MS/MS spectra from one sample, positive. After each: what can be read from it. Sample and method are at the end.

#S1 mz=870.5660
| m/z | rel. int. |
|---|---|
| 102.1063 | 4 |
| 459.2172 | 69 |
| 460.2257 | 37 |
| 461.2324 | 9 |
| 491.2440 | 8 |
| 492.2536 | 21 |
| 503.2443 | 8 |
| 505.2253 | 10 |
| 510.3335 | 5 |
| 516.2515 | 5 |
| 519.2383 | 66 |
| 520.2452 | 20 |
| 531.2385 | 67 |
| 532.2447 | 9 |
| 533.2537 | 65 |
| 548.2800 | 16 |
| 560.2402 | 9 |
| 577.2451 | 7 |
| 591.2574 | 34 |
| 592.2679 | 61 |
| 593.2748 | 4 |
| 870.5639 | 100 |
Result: No annotation. Retention 13.6 min.

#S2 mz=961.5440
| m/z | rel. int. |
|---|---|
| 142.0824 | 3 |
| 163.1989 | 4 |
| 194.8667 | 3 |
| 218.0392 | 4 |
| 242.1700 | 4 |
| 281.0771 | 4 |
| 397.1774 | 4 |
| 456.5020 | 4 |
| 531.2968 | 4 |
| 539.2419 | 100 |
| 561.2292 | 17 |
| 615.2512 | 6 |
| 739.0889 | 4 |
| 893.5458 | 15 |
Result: Not annotated. Retention 13.6 min.

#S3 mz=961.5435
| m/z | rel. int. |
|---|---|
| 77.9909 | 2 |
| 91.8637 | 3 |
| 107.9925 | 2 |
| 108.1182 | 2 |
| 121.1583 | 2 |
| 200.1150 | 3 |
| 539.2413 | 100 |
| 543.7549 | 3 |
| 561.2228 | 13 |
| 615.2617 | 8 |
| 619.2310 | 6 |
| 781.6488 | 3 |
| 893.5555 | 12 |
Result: Unknown. Retention 13.5 min.

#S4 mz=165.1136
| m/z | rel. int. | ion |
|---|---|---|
| 83.0605 | 52 | C4H7N2+ (loss of C4H6N2) |
| 107.0604 | 63 | C6H7N2+ (loss of C2H6N2) |
| 123.0917 | 7 | C7H11N2+ (loss of CH2N2) |
| 124.0869 | 44 | C6H10N3+ (loss of C2H3N) |
| 125.0711 | 3 |  |
| 147.0918 | 2 |  |
| 148.0868 | 100 | C8H10N3+ (loss of NH3) |
| 165.1136 | 97 | C8H13N4+ (precursor) |
Result: Ion formula C8H13N4+; adduct and structure open. Retention 13.7 min.

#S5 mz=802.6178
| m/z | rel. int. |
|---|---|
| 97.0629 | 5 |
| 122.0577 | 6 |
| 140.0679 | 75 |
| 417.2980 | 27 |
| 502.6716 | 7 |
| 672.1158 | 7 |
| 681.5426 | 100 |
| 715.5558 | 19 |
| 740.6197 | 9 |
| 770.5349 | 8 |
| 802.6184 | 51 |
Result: No confident match or formula. Retention 13.7 min.

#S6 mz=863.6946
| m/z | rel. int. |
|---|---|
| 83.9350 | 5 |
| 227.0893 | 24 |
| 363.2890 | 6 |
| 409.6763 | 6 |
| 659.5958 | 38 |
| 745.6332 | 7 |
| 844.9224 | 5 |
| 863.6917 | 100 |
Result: Unassigned. Retention 12.9 min.

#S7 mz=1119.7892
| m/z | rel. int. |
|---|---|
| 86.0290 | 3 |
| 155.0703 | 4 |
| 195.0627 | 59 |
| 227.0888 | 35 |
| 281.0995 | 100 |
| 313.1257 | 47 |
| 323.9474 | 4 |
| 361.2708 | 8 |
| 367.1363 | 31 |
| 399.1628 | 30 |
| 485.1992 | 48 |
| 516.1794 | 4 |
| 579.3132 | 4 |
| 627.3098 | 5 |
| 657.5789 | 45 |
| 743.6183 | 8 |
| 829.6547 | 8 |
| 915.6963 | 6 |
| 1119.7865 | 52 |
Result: Not annotated. Retention 12.6 min.

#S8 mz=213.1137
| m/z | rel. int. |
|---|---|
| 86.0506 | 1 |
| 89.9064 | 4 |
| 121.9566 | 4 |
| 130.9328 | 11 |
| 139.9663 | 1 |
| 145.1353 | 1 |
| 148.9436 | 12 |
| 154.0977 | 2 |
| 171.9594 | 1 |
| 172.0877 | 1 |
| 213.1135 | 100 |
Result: No confident match or formula. Retention 13.7 min.

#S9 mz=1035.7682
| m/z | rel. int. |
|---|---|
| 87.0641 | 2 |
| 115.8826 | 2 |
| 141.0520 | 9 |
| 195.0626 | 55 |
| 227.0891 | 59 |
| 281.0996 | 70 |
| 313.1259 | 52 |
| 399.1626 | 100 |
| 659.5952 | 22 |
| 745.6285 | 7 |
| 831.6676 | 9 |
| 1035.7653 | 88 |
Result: Unassigned. Retention 12.8 min.

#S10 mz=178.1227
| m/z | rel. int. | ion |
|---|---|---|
| 83.9894 | 1 |  |
| 90.9478 | 2 |  |
| 91.0542 | 14 | C7H7+ (loss of C4H9NO) |
| 113.9634 | 4 |  |
| 115.9790 | 1 |  |
| 119.0491 | 49 | C8H7O+ (loss of C3H9N) |
| 128.9505 | 1 |  |
| 129.9518 | 3 |  |
| 131.9745 | 5 |  |
| 141.9587 | 1 |  |
| 147.9634 | 2 |  |
| 148.9750 | 1 |  |
| 149.9846 | 2 |  |
| 159.9688 | 2 |  |
| 178.1225 | 100 | C11H16NO+ (precursor) |
Result: Ion formula C11H16NO+; adduct and structure open. Retention 14.6 min.
Structure candidates for C11H16NO [M]+, most likely first: [(E)-2-(4-hydroxyphenyl)ethenyl]-trimethylazanium, C[N+](C)(C)C=Cc1ccc(O)cc1: 0.12 | trimethyl(phenacyl)azanium, C[N+](C)(C)CC(=O)c1ccccc1: 0.10 | trimethyl-(4-methylbenzoyl)azanium, Cc1ccc(C(=O)[N+](C)(C)C)cc1: 0.06 | (2-formylphenyl)methyl-trimethylazanium, C[N+](C)(C)Cc1ccccc1C=O: 0.05 | not listed: 0.67

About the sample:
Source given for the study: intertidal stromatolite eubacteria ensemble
Acquired on: Q Exactive
Preparation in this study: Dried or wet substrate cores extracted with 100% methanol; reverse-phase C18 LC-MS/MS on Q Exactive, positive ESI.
This injection: extract: methanol (100%); core depth: top; method: C18 reverse phase, positive ESI, Q Exactive; material: stromatolite substrate core
Project: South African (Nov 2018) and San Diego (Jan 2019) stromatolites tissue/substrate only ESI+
